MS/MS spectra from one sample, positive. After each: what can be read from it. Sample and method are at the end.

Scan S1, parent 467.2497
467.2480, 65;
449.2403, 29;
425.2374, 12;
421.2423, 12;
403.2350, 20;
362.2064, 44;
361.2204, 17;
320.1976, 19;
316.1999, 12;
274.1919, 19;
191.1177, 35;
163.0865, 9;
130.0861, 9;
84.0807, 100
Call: C22H35N4O7+; most likely C22H34N4O7 as [M+H]+. No structure assigned. Estimated probability 0.95. tR 4.4 min.
Peaks: 467.2480 = C22H35N4O7+ precursor; 449.2403 = C22H33N4O6+; 425.2374 = C20H33N4O6+; 421.2423 = C21H33N4O5+; 362.2064 = C19H28N3O4+; 320.1976 = C19H28O4+•; 191.1177 = C11H15N2O+; 163.0865 = C9H11N2O+; 130.0861 = C6H12NO2+; 84.0807 = C5H10N+

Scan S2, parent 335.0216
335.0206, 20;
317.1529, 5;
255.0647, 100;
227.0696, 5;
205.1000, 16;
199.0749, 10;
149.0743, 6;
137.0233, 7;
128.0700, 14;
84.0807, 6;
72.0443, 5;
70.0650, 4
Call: C15H11O7S+; most likely C15H10O7S as [M+H]+. No structure assigned. Estimated probability 0.95. tR 4.4 min.
Peaks: 335.0206 = C15H11O7S+ precursor; 255.0647 = C15H11O4+; 227.0696 = C14H11O3+; 199.0749 = C13H11O2+; 137.0233 = C7H5O3+

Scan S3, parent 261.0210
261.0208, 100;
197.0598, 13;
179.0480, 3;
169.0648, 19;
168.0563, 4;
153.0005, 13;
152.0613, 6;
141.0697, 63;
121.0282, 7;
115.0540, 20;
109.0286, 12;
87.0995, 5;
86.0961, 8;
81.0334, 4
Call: Formula only (level 4): C13H8O4S, [M+H]+. tR 4.5 min.
Peaks: 261.0208 = C13H9O4S+ precursor; 197.0598 = C13H9O2+; 179.0480 = C13H7O+; 169.0648 = C12H9O+; 153.0005 = C7H5O2S+; 141.0697 = C11H9+; 121.0282 = C7H5O2+; 115.0540 = C9H7+; 109.0286 = C6H5O2+; 81.0334 = C5H5O+

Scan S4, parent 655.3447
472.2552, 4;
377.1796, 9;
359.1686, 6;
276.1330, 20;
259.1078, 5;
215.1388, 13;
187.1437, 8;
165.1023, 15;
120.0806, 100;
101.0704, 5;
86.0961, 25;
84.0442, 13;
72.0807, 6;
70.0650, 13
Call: C33H47N6O8+; most likely C33H46N6O8 as [M+H]+. No structure assigned. Estimated probability 0.92. tR 4.6 min.
Peaks: 472.2552 = C24H34N5O5+; 359.1686 = C17H27O8+; 276.1330 = C14H18N3O3+; 259.1078 = C14H15N2O3+; 215.1388 = C10H19N2O3+; 187.1437 = C9H19N2O2+; 165.1023 = C9H13N2O+; 120.0806 = C8H10N+; 101.0704 = C4H9N2O+; 86.0961 = C5H12N+; 84.0442 = C4H6NO+; 72.0807 = C4H10N+; 70.0650 = C4H8N+

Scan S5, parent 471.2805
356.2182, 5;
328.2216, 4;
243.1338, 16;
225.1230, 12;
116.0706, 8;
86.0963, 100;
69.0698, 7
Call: C22H39N4O7+; most likely C22H38N4O7 as [M+H]+. No structure assigned. Estimated probability 0.97. tR 4.7 min.
Peaks: 356.2182 = C17H30N3O5+; 328.2216 = C16H30N3O4+; 243.1338 = C11H19N2O4+; 225.1230 = C11H17N2O3+; 116.0706 = C5H10NO2+; 86.0963 = C5H12N+; 69.0698 = C5H9+

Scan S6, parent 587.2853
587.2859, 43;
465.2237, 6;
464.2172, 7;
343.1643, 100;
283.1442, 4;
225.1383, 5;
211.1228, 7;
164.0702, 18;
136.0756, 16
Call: C33H39N4O6+; most likely C33H38N4O6 as [M+H]+. No structure assigned. Estimated probability 0.94. tR 4.8 min.
Peaks: 587.2859 = C33H39N4O6+ precursor; 464.2172 = C26H30N3O5+; 343.1643 = C19H23N2O4+; 283.1442 = C17H19N2O2+; 225.1383 = C15H17N2+; 211.1228 = C14H15N2+; 164.0702 = C9H10NO2+; 136.0756 = C8H10NO+
Structure candidates for C33H38N4O6 [M+H]+, most likely first: C=CC1=C(C)C(Cc2[nH]c(C=C3N=C(CC4NC(=O)C(C)=C4C=C)C(C)=C3CCC(=O)O)c(CCC(=O)O)c2C)NC1=O (in silico), p=0.13; other, p=0.87

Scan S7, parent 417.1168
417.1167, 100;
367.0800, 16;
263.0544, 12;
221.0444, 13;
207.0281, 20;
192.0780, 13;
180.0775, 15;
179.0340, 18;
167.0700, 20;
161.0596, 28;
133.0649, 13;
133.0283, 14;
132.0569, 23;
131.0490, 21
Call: Composition C21H21O9+; not identified further. Estimated probability 1.00. tR 4.9 min.
Peaks: 417.1167 = C21H21O9+ precursor; 367.0800 = C20H15O7+; 263.0544 = C13H11O6+; 221.0444 = C11H9O5+; 207.0281 = C10H7O5+; 192.0780 = C11H12O3+•; 180.0775 = C10H12O3+•; 179.0340 = C9H7O4+; 167.0700 = C9H11O3+; 161.0596 = C10H9O2+; 133.0649 = C9H9O+; 133.0283 = C8H5O2+; 132.0569 = C9H8O+•; 131.0490 = C9H7O+

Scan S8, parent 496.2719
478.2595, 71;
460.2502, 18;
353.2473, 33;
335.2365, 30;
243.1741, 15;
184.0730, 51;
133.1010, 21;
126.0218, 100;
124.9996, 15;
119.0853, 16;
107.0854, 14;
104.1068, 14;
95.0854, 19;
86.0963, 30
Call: [M+H]+ of C26H41NO6S; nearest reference S(=O)(=O)(O)CCNC(=O)CCC(C)C1CCC2C3C=CC4CC(=O)CCC4(C)C3CC(O)C12C, or a close isomer. tR 5.0 min.
Peaks: 478.2595 = C26H40NO5S+; 460.2502 = C26H38NO4S+; 353.2473 = C24H33O2+; 335.2365 = C24H31O+; 243.1741 = C17H23O+; 184.0730 = C9H12O4+•; 133.1010 = C10H13+; 126.0218 = C2H8NO3S+; 119.0853 = C9H11+; 107.0854 = C8H11+; 95.0854 = C7H11+; 86.0963 = C5H12N+

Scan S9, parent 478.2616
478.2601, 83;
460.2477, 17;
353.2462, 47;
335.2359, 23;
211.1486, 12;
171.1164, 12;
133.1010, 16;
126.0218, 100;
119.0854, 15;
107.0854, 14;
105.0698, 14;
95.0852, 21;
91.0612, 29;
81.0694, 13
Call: Composition C26H40NO5S+; not identified further. Class: Steroids and steroid derivatives. Estimated probability 0.99. May be an in-source fragment of S8. tR 5.0 min.
Peaks: 478.2601 = C26H40NO5S+ precursor; 353.2462 = C24H33O2+; 335.2359 = C24H31O+; 211.1486 = C16H19+; 171.1164 = C13H15+; 133.1010 = C10H13+; 126.0218 = C2H8NO3S+; 119.0854 = C9H11+; 107.0854 = C8H11+; 105.0698 = C8H9+; 95.0852 = C7H11+; 81.0694 = C6H9+

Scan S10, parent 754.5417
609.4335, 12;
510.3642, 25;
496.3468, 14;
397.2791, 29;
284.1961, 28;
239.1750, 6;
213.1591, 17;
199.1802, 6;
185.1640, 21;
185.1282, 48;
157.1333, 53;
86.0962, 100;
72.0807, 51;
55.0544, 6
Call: C38H72N7O8+; most likely C38H71N7O8 as [M+H]+. No structure assigned. Estimated probability 0.97. tR 5.4 min.
Peaks: 510.3642 = C26H48N5O5+; 496.3468 = C25H46N5O5+; 284.1961 = C14H26N3O3+; 239.1750 = C13H23N2O2+; 213.1591 = C11H21N2O2+; 199.1802 = C11H23N2O+; 185.1640 = C10H21N2O+; 185.1282 = C9H17N2O2+; 157.1333 = C8H17N2O+; 86.0962 = C5H12N+; 72.0807 = C4H10N+; 55.0544 = C4H7+

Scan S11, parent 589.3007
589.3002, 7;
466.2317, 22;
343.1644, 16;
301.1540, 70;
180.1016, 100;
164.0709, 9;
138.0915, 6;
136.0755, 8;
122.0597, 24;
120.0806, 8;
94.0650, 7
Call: C33H41N4O6+; most likely C33H40N4O6 as [M+H]+. No structure assigned. Estimated probability 0.94. tR 5.7 min.
Peaks: 589.3002 = C33H41N4O6+ precursor; 466.2317 = C26H32N3O5+; 343.1644 = C19H23N2O4+; 301.1540 = C17H21N2O3+; 180.1016 = C10H14NO2+; 164.0709 = C9H10NO2+; 138.0915 = C8H12NO+; 136.0755 = C8H10NO+; 122.0597 = C7H8NO+; 120.0806 = C8H10N+; 94.0650 = C6H8N+
Structure candidates for C33H40N4O6 [M+H]+, most likely first: C=CC1=C(C)C(Cc2[nH]c(Cc3[nH]c(CC4NC(=O)C(C)=C4C=C)c(C)c3CCC(=O)O)c(CCC(=O)O)c2C)NC1=O, p=0.23; CCC1=C(C)C(=O)NC1=Cc1[nH]c(Cc2[nH]c(C=C3NC(=O)C(C)=C3CC)c(C)c2CCC(=O)O)c(CCC(=O)O)c1C, p=0.03; C=CC1=C(C)C(Cc2[nH]c(Cc3[nH]c(CC4NC(=O)C(C=C)=C4C)c(C)c3CCC(=O)O)c(CCC(=O)O)c2C)NC1=O (in silico), p=0.03; other, p=0.71

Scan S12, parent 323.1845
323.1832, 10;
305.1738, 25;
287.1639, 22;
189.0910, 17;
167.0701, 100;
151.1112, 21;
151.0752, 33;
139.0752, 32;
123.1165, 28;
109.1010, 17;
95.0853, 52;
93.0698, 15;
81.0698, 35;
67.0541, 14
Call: Composition C18H27O5+; not identified further. Estimated probability 0.98. tR 6.0 min.
Peaks: 323.1832 = C18H27O5+ precursor; 305.1738 = C18H25O4+; 287.1639 = C18H23O3+; 189.0910 = C12H13O2+; 167.0701 = C9H11O3+; 151.1112 = C10H15O+; 151.0752 = C9H11O2+; 139.0752 = C8H11O2+; 123.1165 = C9H15+; 109.1010 = C8H13+; 95.0853 = C7H11+; 93.0698 = C7H9+; 81.0698 = C6H9+; 67.0541 = C5H7+

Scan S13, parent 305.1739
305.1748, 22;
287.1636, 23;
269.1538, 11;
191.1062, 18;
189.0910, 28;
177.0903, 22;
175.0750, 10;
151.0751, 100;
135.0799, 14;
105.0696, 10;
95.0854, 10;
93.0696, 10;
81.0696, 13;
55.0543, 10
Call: Composition C18H25O4+; not identified further. Estimated probability 1.00. Co-elutes with S12, which gives this ion as a fragment: possibly formed in the source. tR 6.0 min.
Peaks: 305.1748 = C18H25O4+ precursor; 287.1636 = C18H23O3+; 269.1538 = C18H21O2+; 191.1062 = C12H15O2+; 189.0910 = C12H13O2+; 177.0903 = C11H13O2+; 175.0750 = C11H11O2+; 151.0751 = C9H11O2+; 135.0799 = C9H11O+; 105.0696 = C8H9+; 95.0854 = C7H11+; 93.0696 = C7H9+; 81.0696 = C6H9+; 55.0543 = C4H7+

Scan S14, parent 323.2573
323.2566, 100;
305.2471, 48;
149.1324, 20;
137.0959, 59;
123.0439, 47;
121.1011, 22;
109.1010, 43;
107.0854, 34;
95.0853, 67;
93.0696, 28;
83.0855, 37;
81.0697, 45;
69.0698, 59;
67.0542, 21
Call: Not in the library, but it fragments like FA 18:2 offset by +42.0106 = +C2H2O. Formula C20H34O3, [M+H]+. The scaffold is a hypothesis. tR 6.2 min.
Peaks: 323.2566 = C20H35O3+ precursor; 149.1324 = C11H17+; 137.0959 = C9H13O+; 121.1011 = C9H13+; 109.1010 = C8H13+; 107.0854 = C8H11+; 95.0853 = C7H11+; 93.0696 = C7H9+; 83.0855 = C6H11+; 81.0697 = C6H9+; 69.0698 = C5H9+; 67.0542 = C5H7+

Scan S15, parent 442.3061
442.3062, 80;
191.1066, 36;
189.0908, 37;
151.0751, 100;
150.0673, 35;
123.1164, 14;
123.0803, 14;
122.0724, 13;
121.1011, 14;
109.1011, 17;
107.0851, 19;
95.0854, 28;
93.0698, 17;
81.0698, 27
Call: C26H40N3O3+ fits the precursor and fragments; [M+H]+ of C26H39N3O3. Structure not assigned. tR 8.0 min.
Peaks: 442.3062 = C26H40N3O3+ precursor; 191.1066 = C12H15O2+; 189.0908 = C12H13O2+; 151.0751 = C9H11O2+; 150.0673 = C9H10O2+•; 123.1164 = C9H15+; 123.0803 = C8H11O+; 122.0724 = C8H10O+•; 121.1011 = C9H13+; 109.1011 = C8H13+; 107.0851 = C8H11+; 95.0854 = C7H11+; 93.0698 = C7H9+; 81.0698 = C6H9+

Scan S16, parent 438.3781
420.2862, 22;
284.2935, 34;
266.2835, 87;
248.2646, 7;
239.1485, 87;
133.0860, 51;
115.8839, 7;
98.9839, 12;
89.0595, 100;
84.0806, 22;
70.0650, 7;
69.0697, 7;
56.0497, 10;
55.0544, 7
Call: Composition C23H52NO6+; not identified further. Estimated probability 0.94. tR 8.2 min.
Peaks: 239.1485 = C10H23O6+; 69.0697 = C5H9+; 55.0544 = C4H7+

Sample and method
Species: Mus musculus
Acquired on: Q Exactive
Sample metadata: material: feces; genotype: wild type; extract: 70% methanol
Study: BAAT knockout mouse metabolome
